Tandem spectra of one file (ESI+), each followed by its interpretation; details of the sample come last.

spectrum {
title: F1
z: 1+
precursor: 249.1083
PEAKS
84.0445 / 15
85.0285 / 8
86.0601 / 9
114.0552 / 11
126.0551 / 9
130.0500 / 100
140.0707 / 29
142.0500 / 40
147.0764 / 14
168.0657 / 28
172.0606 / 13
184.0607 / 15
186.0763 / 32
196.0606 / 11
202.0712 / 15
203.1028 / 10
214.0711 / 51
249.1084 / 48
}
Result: Ion C9H17N2O6+, likely [M+H]+ of C9H16N2O6; structure open. Likely class: Carboxylic acids and derivatives. (p = 0.98). Elutes at 8.4 min. Collision energy 30.
Peak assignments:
  84.0445: C4H6NO+ loss of C5H11NO5
  85.0285: C4H5O2+ loss of C5H12N2O4
  86.0601: C4H8NO+ loss of C5H9NO5
  114.0552: C5H8NO2+ loss of C4H9NO4
  126.0551: C6H8NO2+ loss of C3H9NO4
  130.0500: C5H8NO3+ loss of C4H9NO3
  140.0707: C7H10NO2+ loss of C2H7NO4
  142.0500: C6H8NO3+ loss of C3H9NO3
  147.0764: C5H11N2O3+ loss of C4H6O3
  168.0657: C8H10NO3+ loss of CH7NO3
  172.0606: C7H10NO4+ loss of C2H7NO2
  184.0607: C8H10NO4+ loss of CH7NO2
  186.0763: C8H12NO4+ loss of CH5NO2
  196.0606: C9H10NO4+ loss of 2 H2O + NH3
  202.0712: C8H12NO5+ loss of CH5NO
  203.1028: C8H15N2O4+ loss of CH2O2
  214.0711: C9H12NO5+ loss of H2O + NH3
  249.1084: precursor

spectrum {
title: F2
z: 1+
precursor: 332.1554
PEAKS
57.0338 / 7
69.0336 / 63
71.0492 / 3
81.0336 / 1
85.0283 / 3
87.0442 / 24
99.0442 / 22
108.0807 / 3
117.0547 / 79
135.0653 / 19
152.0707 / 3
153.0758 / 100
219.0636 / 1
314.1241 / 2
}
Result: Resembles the [M+NH4]+ spectrum of maltitol (OCC(O)C(O)C(OC1OC(CO)C(O)C(O)C1O)C(O)CO, m/z 362.1657); the precursor differs by -CH2O. Formula C11H22O10, [M+NH4]+. The formula is firmer than the structure. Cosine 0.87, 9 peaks. Elutes at 8.4 min. Collision energy 30.
Peak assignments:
  57.0338: C3H5O+
  69.0336: C4H5O+
  81.0336: C5H5O+
  85.0283: C4H5O2+
  87.0442: C4H7O2+
  99.0442: C5H7O2+
  117.0547: C5H9O3+
  135.0653: C5H11O4+ loss of C6H15NO6
  153.0758: C5H13O5+ loss of C6H13NO5

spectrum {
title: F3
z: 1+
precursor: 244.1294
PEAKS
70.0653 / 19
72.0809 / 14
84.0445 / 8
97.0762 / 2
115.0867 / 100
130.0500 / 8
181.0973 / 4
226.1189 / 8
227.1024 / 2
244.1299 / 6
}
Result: Ion C10H18N3O4+, likely [M+H]+ of C10H17N3O4; structure open. Likely class: Carboxylic acids and derivatives. (p = 0.75). Elutes at 8.4 min. Collision energy 30.
Chance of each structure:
  NC(CCC(=O)NC1CCCNC1=O)C(=O)O as [M+H]+ (in silico) (0.14)
  Prolyl-Gamma-glutamate, NC(CCC(=O)NC(=O)C1CCCN1)C(=O)O as [M+H]+ (0.08)
  N5-((S)-4-Amino-1-carboxybutyl)-glutamine, NCCCC(NC(=O)CCC(N)C(=O)O)C(=O)O as [M+H-H2O]+ (0.03)
  other (0.75)
Peak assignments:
  70.0653: C4H8N+ loss of C6H10N2O4
  72.0809: C4H10N+ loss of C6H8N2O4
  84.0445: C4H6NO+ loss of C6H12N2O3
  115.0867: C5H11N2O+ loss of C5H7NO3
  130.0500: C5H8NO3+ loss of C5H10N2O
  226.1189: C10H16N3O3+ loss of H2O
  244.1299: precursor

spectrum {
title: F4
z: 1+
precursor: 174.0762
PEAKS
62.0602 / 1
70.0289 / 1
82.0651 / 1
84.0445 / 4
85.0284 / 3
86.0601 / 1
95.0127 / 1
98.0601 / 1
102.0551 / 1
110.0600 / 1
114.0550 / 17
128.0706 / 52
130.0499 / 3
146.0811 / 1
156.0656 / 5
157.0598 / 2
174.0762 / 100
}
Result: Ion formula C7H12NO4+; adduct and structure open. (p = 1.00). Elutes at 8.4 min. Collision energy 30.
Peak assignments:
  84.0445: C4H6NO+ loss of C3H6O3
  85.0284: C4H5O2+ loss of C3H7NO2
  114.0550: C5H8NO2+ loss of C2H4O2
  128.0706: C6H10NO2+ loss of CH2O2
  130.0499: C5H8NO3+ loss of C2H4O
  156.0656: C7H10NO3+ loss of H2O
  174.0762: precursor

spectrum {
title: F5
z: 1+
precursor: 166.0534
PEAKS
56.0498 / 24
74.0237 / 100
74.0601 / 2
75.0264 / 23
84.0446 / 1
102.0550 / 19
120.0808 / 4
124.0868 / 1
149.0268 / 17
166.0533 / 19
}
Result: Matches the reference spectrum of Methionine sulfoxide. Formula C5H11NO3S, ion [M+H]+, structure CS(=O)CCC(N)C(=O)O. Stereochemistry is not determined. (Organic acids and derivatives > Carboxylic acids and derivatives). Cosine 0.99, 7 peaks. Elutes at 8.4 min. Collision energy 30.
Peak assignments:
  56.0498: C3H6N+ loss of C2H6O3S
  74.0237: C2H4NO2+ loss of C3H8OS
  74.0601: C3H8NO+ loss of C2H4O2S
  84.0446: C4H6NO+ loss of CH6O2S
  102.0550: C4H8NO2+ from *CCC(N)C(=O)O
  149.0268: C5H9O3S+ loss of NH3
  166.0533: precursor

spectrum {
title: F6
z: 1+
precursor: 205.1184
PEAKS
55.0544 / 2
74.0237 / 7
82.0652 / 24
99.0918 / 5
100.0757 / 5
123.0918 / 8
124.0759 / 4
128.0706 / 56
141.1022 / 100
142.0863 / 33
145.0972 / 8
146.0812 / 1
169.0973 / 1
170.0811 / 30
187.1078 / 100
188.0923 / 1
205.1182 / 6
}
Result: Ion C8H17N2O4+, likely [M+H]+ of C8H16N2O4; structure open. Likely class: Carboxylic acids and derivatives. (p = 1.00). Elutes at 8.4 min. Collision energy 30.
Chance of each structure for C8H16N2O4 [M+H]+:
  N6-Acetyl-5S-hydroxy-lysine, CC(=O)NCC(O)CCC(N)C(=O)O (0.33)
  other (0.67)
Peak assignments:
  74.0237: C2H4NO2+ loss of C6H13NO2
  82.0652: C5H8N+ loss of C3H9NO4
  99.0918: C5H11N2+ loss of C3H6O4
  100.0757: C5H10NO+ loss of C3H7NO3
  123.0918: C7H11N2+ loss of CH6O4
  128.0706: C6H10NO2+ loss of C2H7NO2
  141.1022: C7H13N2O+ loss of CH2O2 + H2O
  142.0863: C7H12NO2+ loss of CH5NO2
  145.0972: C6H13N2O2+ loss of C2H4O2
  170.0811: C8H12NO3+ loss of H2O + NH3
  187.1078: C8H15N2O3+ loss of H2O
  205.1182: precursor

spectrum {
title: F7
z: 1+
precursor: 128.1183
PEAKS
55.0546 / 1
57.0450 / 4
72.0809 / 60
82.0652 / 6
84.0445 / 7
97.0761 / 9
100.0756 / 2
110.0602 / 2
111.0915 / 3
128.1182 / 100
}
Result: Ion C6H14N3+, likely [M+H]+ of C6H13N3; structure open. (p = 0.96). Elutes at 8.4 min. Collision energy 30.
Peak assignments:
  57.0450: C2H5N2+ loss of C4H9N
  72.0809: C4H10N+ loss of C2H4N2
  82.0652: C5H8N+ loss of CH6N2
  97.0761: C5H9N2+ loss of CH5N
  111.0915: C6H11N2+ loss of NH3
  128.1182: precursor

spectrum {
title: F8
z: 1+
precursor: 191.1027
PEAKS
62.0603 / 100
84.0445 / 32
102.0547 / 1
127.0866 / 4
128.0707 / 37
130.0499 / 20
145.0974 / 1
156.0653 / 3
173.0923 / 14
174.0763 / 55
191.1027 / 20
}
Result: Ion formula C7H15N2O4+; adduct and structure open. Likely class: Carboxylic acids and derivatives. (p = 1.00). Elutes at 8.4 min. Collision energy 30.
Peak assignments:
  62.0603: C2H8NO+ loss of C5H7NO3
  84.0445: C4H6NO+ loss of C3H9NO3
  127.0866: C6H11N2O+ loss of CH2O2 + H2O
  128.0707: C6H10NO2+ loss of CH5NO2
  130.0499: C5H8NO3+ loss of C2H7NO
  173.0923: C7H13N2O3+ loss of H2O
  174.0763: C7H12NO4+ loss of NH3
  191.1027: precursor

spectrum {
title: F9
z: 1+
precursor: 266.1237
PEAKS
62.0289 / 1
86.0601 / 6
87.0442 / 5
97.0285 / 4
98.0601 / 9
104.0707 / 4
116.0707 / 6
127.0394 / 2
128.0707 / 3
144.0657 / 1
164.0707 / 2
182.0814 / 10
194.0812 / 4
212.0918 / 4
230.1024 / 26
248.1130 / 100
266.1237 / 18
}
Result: Level 3: related to the [M+H]+ ion of a known compound, O=CC(NCC(O)CO)C(O)C(O)C(O)CO, with +C (+12.0000 Da). That gives C10H19NO7 ([M+H]+). The scaffold is a hypothesis. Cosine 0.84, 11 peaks. Elutes at 8.4 min. Collision energy 30.
Peak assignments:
  86.0601: C4H8NO+ loss of C6H12O6
  97.0285: C5H5O2+ loss of C5H15NO5
  98.0601: C5H8NO+ loss of C5H12O6
  104.0707: C4H10NO2+ loss of C6H10O5
  116.0707: C5H10NO2+ loss of C5H10O5
  127.0394: C6H7O3+ loss of C4H13NO4
  128.0707: C6H10NO2+ loss of C4H10O5
  144.0657: C6H10NO3+ loss of C4H10O4
  164.0707: C9H10NO2+ loss of CH10O5
  182.0814: C9H12NO3+ loss of CH8O4
  194.0812: C10H12NO3+ loss of H8O4
  212.0918: C10H14NO4+ loss of 3 H2O
  230.1024: C10H16NO5+ loss of 2 H2O
  248.1130: C10H18NO6+ loss of H2O
  266.1237: precursor

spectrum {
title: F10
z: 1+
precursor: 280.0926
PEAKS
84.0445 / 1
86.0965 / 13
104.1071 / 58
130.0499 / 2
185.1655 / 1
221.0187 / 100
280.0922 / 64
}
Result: [M+Na]+ of C8H20NO6P: Glycero-3-phosphocholine, C[N+](C)(C)CCOP(=O)([O-])OCC(O)CO. Likely class: Glycerophospholipids. (p = 0.98). Elutes at 8.5 min. Collision energy 30.
Chance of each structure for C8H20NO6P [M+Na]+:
  Glycero-3-phosphocholine, C[N+](C)(C)CCOP(=O)([O-])OCC(O)CO (0.98)
  other (0.02)
Peak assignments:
  86.0965: C5H12N+ loss of C3H8NaO6P
  104.1071: C5H14NO+ choline
  221.0187: C5H11NaO6P+ from *CCOP(=O)([O-])OCC(O)CO
  280.0922: precursor

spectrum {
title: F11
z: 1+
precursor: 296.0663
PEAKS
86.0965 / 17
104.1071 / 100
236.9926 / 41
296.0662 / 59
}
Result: [M+K]+ of C8H20NO6P: Glycero-3-phosphocholine, C[N+](C)(C)CCOP(=O)([O-])OCC(O)CO. Likely class: Glycerophospholipids. (p = 0.95). Elutes at 8.5 min. Collision energy 30.
Chance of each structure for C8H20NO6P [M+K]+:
  Glycero-3-phosphocholine, C[N+](C)(C)CCOP(=O)([O-])OCC(O)CO (0.95)
  other (0.05)
Peak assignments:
  86.0965: C5H12N+
  104.1071: C5H14NO+ choline
  236.9926: C5H11KO6P+ from *CCOP(=O)([O-])OCC(O)CO
  296.0662: precursor

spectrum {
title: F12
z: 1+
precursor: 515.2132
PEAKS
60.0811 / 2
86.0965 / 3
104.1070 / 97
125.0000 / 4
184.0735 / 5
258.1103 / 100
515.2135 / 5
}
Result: Ion formula C16H41N2O12P2+; adduct and structure open. Likely class: Glycerophospholipids. (p = 0.95). Elutes at 8.5 min. Collision energy 30.
Peak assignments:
  104.1070: C5H14NO+
  184.0735: C5H15NO4P+
  258.1103: C8H21NO6P+
  515.2135: precursor

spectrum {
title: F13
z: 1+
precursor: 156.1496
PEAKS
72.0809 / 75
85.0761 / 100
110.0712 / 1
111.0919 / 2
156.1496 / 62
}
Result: Ion C8H18N3+, likely [M+H]+ of C8H17N3; structure open. (p = 0.96). Elutes at 8.5 min. Collision energy 30.
Peak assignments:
  72.0809: C4H10N+ loss of C4H8N2
  85.0761: C4H9N2+ loss of C4H9N
  156.1496: precursor

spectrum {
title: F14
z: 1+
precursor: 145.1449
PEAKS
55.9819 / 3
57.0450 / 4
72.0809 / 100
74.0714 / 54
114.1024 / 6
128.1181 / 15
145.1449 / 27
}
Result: Ion formula C6H17N4+; adduct and structure open. Likely class: Organonitrogen compounds. (p = 1.00). Elutes at 8.5 min. Collision energy 30.
Peak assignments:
  57.0450: C2H5N2+ loss of C4H12N2
  72.0809: C4H10N+ loss of C2H7N3
  114.1024: C5H12N3+ loss of CH5N
  128.1181: C6H14N3+ loss of NH3
  145.1449: precursor

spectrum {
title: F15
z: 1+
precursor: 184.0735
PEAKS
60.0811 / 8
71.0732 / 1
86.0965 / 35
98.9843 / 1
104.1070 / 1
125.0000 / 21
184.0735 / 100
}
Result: Ion formula C5H15NO4P+; adduct and structure open. (p = 1.00). Elutes at 8.5 min. Collision energy 30.
Peak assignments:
  60.0811: C3H10N+ loss of C2H5O4P
  86.0965: C5H12N+ loss of H3PO4
  125.0000: C2H6O4P+ loss of C3H9N
  184.0735: precursor

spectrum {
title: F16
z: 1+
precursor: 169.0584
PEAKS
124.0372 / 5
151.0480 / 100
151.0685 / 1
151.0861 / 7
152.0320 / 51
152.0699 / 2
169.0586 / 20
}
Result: [M+Na]+ of C5H10N2O3: Glutamine, NC(=O)CCC(N)C(=O)O. Likely class: Carboxylic acids and derivatives. (p = 0.94). Elutes at 8.5 min. Collision energy 30.
Chance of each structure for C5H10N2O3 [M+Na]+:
  Glutamine, NC(=O)CCC(N)C(=O)O (0.94)
  other (0.06)
Peak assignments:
  124.0372: C4H7NNaO2+ loss of CH3NO
  151.0480: C5H8N2NaO2+ loss of H2O
  152.0320: C5H7NNaO3+ loss of NH3
  169.0586: precursor

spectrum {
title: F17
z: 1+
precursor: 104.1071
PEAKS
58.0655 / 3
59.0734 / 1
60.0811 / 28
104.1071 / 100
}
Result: Ion formula C5H14NO+; adduct and structure open. Likely class: Organonitrogen compounds. May be an in-source fragment. (p = 1.00). Elutes at 8.5 min. Collision energy 30.
Peak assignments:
  58.0655: C3H8N+ loss of C2H6O
  60.0811: C3H10N+ loss of C2H4O
  104.1071: precursor

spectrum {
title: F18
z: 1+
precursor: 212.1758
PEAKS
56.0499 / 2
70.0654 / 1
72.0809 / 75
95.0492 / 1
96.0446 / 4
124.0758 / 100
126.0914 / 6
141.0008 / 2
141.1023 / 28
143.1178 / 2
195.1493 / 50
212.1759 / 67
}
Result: Ion C11H22N3O+, likely [M+H]+ of C11H21N3O; structure open. (p = 0.85). Elutes at 8.5 min. Collision energy 30.
Chance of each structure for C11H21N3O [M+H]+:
  C#CCC(=O)NCCCNCCCCN (in silico) (0.14)
  other (0.86)
Peak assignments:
  72.0809: C4H10N+ loss of C7H12N2O
  124.0758: C7H10NO+ loss of C4H12N2
  126.0914: C7H12NO+ loss of C4H10N2
  141.1023: C7H13N2O+ loss of C4H9N
  195.1493: C11H19N2O+ loss of NH3
  212.1759: precursor

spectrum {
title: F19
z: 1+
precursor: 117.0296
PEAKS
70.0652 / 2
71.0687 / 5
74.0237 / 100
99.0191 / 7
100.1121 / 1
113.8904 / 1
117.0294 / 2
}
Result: Ion formula C3H5N2O3+; adduct and structure open. May be an in-source fragment. (p = 1.00). Elutes at 8.5 min. Collision energy 30.
Peak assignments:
  74.0237: C2H4NO2+ loss of HNCO
  99.0191: C3H3N2O2+ loss of H2O
  117.0294: precursor

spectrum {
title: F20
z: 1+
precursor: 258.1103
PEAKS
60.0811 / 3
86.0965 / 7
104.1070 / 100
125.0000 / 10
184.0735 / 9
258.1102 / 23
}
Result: Putatively Glycero-3-phosphocholine (C8H20NO6P, [M+H]+): OCC(O)COP(=O)([O-])OCC[N+](C)(C)C. (Lipids and lipid-like molecules > Glycerophospholipids). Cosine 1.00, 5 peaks. Elutes at 8.6 min. Collision energy 30.
Peak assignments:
  60.0811: C3H10N+ loss of C5H11O6P
  86.0965: C5H12N+ loss of C3H9O6P
  104.1070: C5H14NO+ loss of C3H7O5P
  125.0000: C2H6O4P+ loss of C6H15NO2
  184.0735: C5H15NO4P+ loss of C3H6O2
  258.1102: precursor

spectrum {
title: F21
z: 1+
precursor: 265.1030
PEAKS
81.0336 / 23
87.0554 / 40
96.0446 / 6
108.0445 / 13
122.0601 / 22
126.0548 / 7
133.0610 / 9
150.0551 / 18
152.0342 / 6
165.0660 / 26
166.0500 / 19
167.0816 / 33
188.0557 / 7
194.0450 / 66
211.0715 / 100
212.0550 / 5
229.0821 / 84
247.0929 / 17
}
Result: Ion C9H17N2O7+, likely [M+H]+ of C9H16N2O7; structure open. Likely class: Carboxylic acids and derivatives. (p = 0.97). Elutes at 8.6 min. Collision energy 30.
Peak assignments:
  81.0336: C5H5O+ loss of C4H12N2O6
  87.0554: C3H7N2O+ loss of C6H10O6
  96.0446: C5H6NO+ loss of C4H11NO6
  108.0445: C6H6NO+ loss of C3H11NO6
  122.0601: C7H8NO+ loss of C2H9NO6
  126.0548: C6H8NO2+ loss of C3H9NO5
  133.0610: C4H9N2O3+ loss of C5H8O4
  150.0551: C8H8NO2+ loss of CH9NO5
  152.0342: C7H6NO3+ loss of C2H11NO4
  165.0660: C8H9N2O2+ loss of CH8O5
  166.0500: C8H8NO3+ loss of CH9NO4
  167.0816: C8H11N2O2+ loss of CH6O5
  188.0557: C7H10NO5+ loss of C2H7NO2
  194.0450: C9H8NO4+ loss of H9NO3
  211.0715: C9H11N2O4+ loss of 3 H2O
  212.0550: C9H10NO5+ loss of 2 H2O + NH3
  229.0821: C9H13N2O5+ loss of 2 H2O
  247.0929: C9H15N2O6+ loss of H2O

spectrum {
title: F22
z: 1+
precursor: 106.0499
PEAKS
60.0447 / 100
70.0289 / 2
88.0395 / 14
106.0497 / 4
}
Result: [M+H]+ of C3H7NO3: SERINE, NC(CO)C(=O)O. Likely class: Carboxylic acids and derivatives. (p = 0.92). Elutes at 8.6 min. Collision energy 30.
Chance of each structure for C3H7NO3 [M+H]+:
  SERINE, NC(CO)C(=O)O (0.92)
  other (0.08)
Peak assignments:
  60.0447: C2H6NO+ loss of CH2O2
  88.0395: C3H6NO2+ loss of H2O
  106.0497: precursor

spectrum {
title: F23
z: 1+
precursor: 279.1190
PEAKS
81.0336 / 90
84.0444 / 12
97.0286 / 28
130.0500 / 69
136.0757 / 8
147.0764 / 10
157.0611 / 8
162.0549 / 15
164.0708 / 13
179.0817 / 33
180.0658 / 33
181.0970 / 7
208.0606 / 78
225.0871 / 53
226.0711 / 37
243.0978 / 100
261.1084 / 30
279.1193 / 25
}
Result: Ion C10H19N2O7+, likely [M+H]+ of C10H18N2O7; structure open. Likely class: Carboxylic acids and derivatives. (p = 0.96). Elutes at 8.6 min. Collision energy 30.
Peak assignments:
  81.0336: C5H5O+ loss of C5H14N2O6
  84.0444: C4H6NO+ loss of C6H13NO6
  97.0286: C5H5O2+ loss of C5H14N2O5
  130.0500: C5H8NO3+ loss of C5H11NO4
  136.0757: C8H10NO+ loss of C2H9NO6
  147.0764: C5H11N2O3+ loss of C5H8O4
  157.0611: C6H9N2O3+ loss of C4H10O4
  162.0549: C9H8NO2+ loss of CH11NO5
  164.0708: C9H10NO2+ loss of CH9NO5
  179.0817: C9H11N2O2+ loss of CH8O5
  180.0658: C9H10NO3+ loss of CH9NO4
  181.0970: C9H13N2O2+ loss of CH6O5
  208.0606: C10H10NO4+ loss of H9NO3
  225.0871: C10H13N2O4+ loss of 3 H2O
  226.0711: C10H12NO5+ loss of 2 H2O + NH3
  243.0978: C10H15N2O5+ loss of 2 H2O
  261.1084: C10H17N2O6+ loss of H2O
  279.1193: precursor

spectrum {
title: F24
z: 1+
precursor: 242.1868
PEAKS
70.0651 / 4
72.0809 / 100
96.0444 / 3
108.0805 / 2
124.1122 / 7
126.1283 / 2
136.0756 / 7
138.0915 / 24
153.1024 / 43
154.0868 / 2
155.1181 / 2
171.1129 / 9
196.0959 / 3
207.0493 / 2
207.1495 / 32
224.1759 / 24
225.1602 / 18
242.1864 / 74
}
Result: Ion formula C12H24N3O2+; adduct and structure open. (p = 0.94). Elutes at 8.6 min. Collision energy 30.
Peak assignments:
  70.0651: C4H8N+ loss of C8H16N2O2
  72.0809: C4H10N+ loss of C8H14N2O2
  124.1122: C8H14N+ loss of C4H10N2O2
  138.0915: C8H12NO+ loss of C4H12N2O
  153.1024: C8H13N2O+ loss of C4H11NO
  171.1129: C8H15N2O2+ loss of C4H9N
  207.1495: C12H19N2O+ loss of H2O + NH3
  224.1759: C12H22N3O+ loss of H2O
  225.1602: C12H21N2O2+ loss of NH3
  242.1864: precursor

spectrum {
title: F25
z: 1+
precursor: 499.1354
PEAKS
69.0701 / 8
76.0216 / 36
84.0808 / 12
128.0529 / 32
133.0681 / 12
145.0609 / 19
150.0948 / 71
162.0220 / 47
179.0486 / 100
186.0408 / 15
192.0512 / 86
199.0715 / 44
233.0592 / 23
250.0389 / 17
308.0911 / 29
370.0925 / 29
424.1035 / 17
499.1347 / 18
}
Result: Ion C17H31N4O7S3+, likely [M+H]+ of C17H30N4O7S3; structure open. Likely class: Carboxylic acids and derivatives. (p = 0.99). Elutes at 8.6 min. Collision energy 30.
Peak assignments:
  69.0701: C5H9+
  76.0216: C2H6NS+
  84.0808: C5H10N+
  128.0529: C6H10NS+
  133.0681: C6H13OS+
  145.0609: C5H9N2O3+
  150.0948: C6H16NOS+
  162.0220: C5H8NO3S+
  199.0715: C8H11N2O4+
  250.0389: C8H12NO6S+
  308.0911: C10H18N3O6S+ loss of C7H13NOS2
  370.0925: C12H24N3O4S3+ loss of C5H7NO3
  424.1035: C15H26N3O5S3+ loss of C2H5NO2
  499.1347: precursor

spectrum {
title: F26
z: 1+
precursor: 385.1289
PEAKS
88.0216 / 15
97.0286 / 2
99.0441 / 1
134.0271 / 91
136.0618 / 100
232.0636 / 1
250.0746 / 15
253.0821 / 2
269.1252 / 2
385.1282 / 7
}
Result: [M+H]+, C14H20N6O5S, Nc1ncnc2c1ncn2C1OC(CSCCC(N)C(=O)O)C(O)C1O, S-adenosylhomocysteine [level 2]. (5-deoxyribonucleosides). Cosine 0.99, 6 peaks. Elutes at 8.6 min. Collision energy 30.
Peak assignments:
  88.0216: C3H6NS+
  97.0286: C5H5O2+
  99.0441: C5H7O2+
  134.0271: C4H8NO2S+ from *SCCC(N)C(=O)O
  136.0618: C5H6N5+ protonated adenine
  232.0636: C9H14NO4S+ loss of C5H7N5O
  250.0746: C9H16NO5S+ from *C1OC(CSCCC(N)C(=O)O)C(O)C1O
  385.1282: precursor

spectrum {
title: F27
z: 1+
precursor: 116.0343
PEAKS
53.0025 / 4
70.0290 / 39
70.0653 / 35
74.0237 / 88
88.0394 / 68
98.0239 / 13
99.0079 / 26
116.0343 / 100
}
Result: Ion formula C4H6NO3+; adduct and structure open. Likely class: Carboxylic acids and derivatives. (p = 1.00). Elutes at 8.7 min. Collision energy 30.
Peak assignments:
  53.0025: C3HO+ loss of CH5NO2
  70.0290: C3H4NO+ loss of CH2O2
  74.0237: C2H4NO2+ loss of C2H2O
  88.0394: C3H6NO2+ loss of CO
  98.0239: C4H4NO2+ loss of H2O
  99.0079: C4H3O3+ loss of NH3
  116.0343: precursor

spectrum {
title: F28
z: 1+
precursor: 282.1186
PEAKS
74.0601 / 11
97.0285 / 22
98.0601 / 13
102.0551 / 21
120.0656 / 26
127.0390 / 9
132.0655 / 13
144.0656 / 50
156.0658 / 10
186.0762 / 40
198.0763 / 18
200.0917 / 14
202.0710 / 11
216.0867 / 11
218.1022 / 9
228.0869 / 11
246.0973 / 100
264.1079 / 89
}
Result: Ion C10H20NO8+, likely [M+H]+ of C10H19NO8; structure open. (p = 1.00). Elutes at 8.7 min. Collision energy 30.
Chance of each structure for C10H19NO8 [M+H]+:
  CC(O)C(NCC1(O)OCC(O)C(O)C1O)C(=O)O (0.09)
  CC(O)C(NCC(=O)C(O)C(O)C(O)CO)C(=O)O (0.06)
  CC(O)C(NC(C=O)C(O)C(O)C(O)CO)C(=O)O (in silico) (0.06)
  N-(1-Deoxy-1-fructosyl)threonine, CC(O)C(NCC1(O)OC(CO)C(O)C1O)C(=O)O (0.04)
  other (0.75)
Peak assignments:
  74.0601: C3H8NO+
  97.0285: C5H5O2+ loss of C5H15NO6
  98.0601: C5H8NO+ loss of C5H12O7
  102.0551: C4H8NO2+ loss of C6H12O6
  120.0656: C4H10NO3+ loss of C6H10O5
  127.0390: C6H7O3+ loss of C4H13NO5
  132.0655: C5H10NO3+ loss of C5H10O5
  144.0656: C6H10NO3+ loss of C4H10O5
  156.0658: C7H10NO3+ loss of C3H10O5
  186.0762: C8H12NO4+ loss of C2H8O4
  198.0763: C9H12NO4+ loss of CH8O4
  200.0917: C9H14NO4+ loss of CH6O4
  202.0710: C8H12NO5+ loss of C2H8O3
  216.0867: C9H14NO5+ loss of CH6O3
  218.1022: C9H16NO5+ loss of CH2O2 + H2O
  228.0869: C10H14NO5+ loss of 3 H2O
  246.0973: C10H16NO6+ loss of 2 H2O
  264.1079: C10H18NO7+ loss of H2O

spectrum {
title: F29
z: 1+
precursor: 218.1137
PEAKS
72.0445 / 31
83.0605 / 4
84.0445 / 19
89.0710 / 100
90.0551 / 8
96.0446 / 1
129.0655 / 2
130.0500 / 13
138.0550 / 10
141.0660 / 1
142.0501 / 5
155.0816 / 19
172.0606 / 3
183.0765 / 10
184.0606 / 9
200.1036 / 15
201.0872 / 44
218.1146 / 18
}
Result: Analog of gamma-Glutamylglutamine (NC(=O)CCC(NC(=O)CCC(N)C(=O)O)C(=O)O); mass difference -58.0055, -C2H2O2. Ion C8H16N3O4+, neutral C8H15N3O4. The link is tentative. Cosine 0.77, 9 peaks. Elutes at 8.7 min. Collision energy 30.
Peak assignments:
  72.0445: C3H6NO+ loss of C5H10N2O3
  84.0445: C4H6NO+ loss of C4H10N2O3
  89.0710: C3H9N2O+ loss of C5H7NO3
  90.0551: C3H8NO2+ loss of C5H8N2O2
  130.0500: C5H8NO3+ loss of C3H8N2O
  138.0550: C7H8NO2+ loss of CH8N2O2
  155.0816: C7H11N2O2+ loss of CH5NO2
  183.0765: C8H11N2O3+ loss of H2O + NH3
  201.0872: C8H13N2O4+ loss of NH3
  218.1146: precursor

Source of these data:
Species: Arabidopsis thaliana
Acquired on: Thermo Q Exactive HF hybrid Orbitrap
Method: HILIC amide, positive mode
Material: plant tissue
Dataset: Arabidopsis Nit1 knockout metabolomics
